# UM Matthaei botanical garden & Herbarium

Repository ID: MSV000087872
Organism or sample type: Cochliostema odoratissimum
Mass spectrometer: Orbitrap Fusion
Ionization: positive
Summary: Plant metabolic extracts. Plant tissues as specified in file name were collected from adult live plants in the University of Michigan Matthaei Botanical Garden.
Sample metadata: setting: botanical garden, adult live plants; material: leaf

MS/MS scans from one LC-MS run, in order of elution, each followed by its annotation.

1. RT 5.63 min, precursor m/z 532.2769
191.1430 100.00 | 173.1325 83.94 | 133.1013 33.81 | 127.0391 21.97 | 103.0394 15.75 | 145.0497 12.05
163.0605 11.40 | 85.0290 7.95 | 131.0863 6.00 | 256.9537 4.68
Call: Ion C25H42NO11+, likely [M+NH4]+ of C25H38O11; structure open.
Peaks:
85.0290 C4H5O2+
103.0394 C4H7O3+
127.0391 C6H7O3+
131.0863 C10H11+
133.1013 C10H13+
145.0497 C6H9O4+
163.0605 C6H11O5+
173.1325 C13H17+
191.1430 C13H19O+
Structure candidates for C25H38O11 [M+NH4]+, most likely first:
CC1=CC(=O)CC(C)(C)C1C=CC(C)OC1OC(CO)C(O)C(OC(=O)CC(C)(O)CC(=O)O)C1O (in silico) (0.13)
CC1=CC(=O)CC(C)(C)C1C=CC(C)OC1OC(COC(=O)CC(C)(O)CC(=O)O)C(O)C(O)C1O (in silico) (0.07)
none of these (0.80)

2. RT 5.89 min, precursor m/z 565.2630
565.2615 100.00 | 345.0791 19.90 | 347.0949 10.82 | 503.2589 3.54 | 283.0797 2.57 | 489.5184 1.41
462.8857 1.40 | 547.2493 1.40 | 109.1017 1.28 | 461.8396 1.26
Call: Ion C27H42NaO11+, likely [M+Na]+ of C27H42O11; structure open.
Peaks:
109.1017 C8H13+
283.0797 C11H16NaO7+
345.0791 C12H18NaO10+
347.0949 C12H20NaO10+
547.2493 C27H40NaO10+ (loss of H2O)
565.2615 precursor

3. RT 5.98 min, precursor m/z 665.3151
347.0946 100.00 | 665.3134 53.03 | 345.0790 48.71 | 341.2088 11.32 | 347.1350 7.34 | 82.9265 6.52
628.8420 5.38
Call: The ion is C32H50NaO13+.
Peaks:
341.2088 C20H30NaO3+
345.0790 C12H18NaO10+
347.0946 C12H20NaO10+
347.1350 C15H23O9+
665.3134 precursor

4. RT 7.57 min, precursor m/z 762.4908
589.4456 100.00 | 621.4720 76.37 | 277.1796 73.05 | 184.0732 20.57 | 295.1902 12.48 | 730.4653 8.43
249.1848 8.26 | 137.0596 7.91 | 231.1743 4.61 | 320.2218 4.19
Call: No annotation.

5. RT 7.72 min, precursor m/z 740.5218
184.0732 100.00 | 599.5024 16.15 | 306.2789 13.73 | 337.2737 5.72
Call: The ion is C41H75NO8P+. Class: Glycerophospholipids.
Peaks:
184.0732 C5H15NO4P+
306.2789 C20H36NO+
337.2737 C21H37O3+
599.5024 C39H67O4+

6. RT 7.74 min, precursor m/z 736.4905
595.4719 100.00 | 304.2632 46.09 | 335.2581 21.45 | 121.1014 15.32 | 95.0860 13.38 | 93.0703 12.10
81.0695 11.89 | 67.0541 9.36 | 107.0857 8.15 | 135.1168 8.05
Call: The ion is C41H71NO8P+. Class: Glycerophospholipids.
Peaks:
67.0541 C5H7+
81.0695 C6H9+
93.0703 C7H9+
95.0860 C7H11+
107.0857 C8H11+
121.1014 C9H13+
135.1168 C10H15+
304.2632 C20H34NO+
335.2581 C21H35O3+
595.4719 C39H63O4+
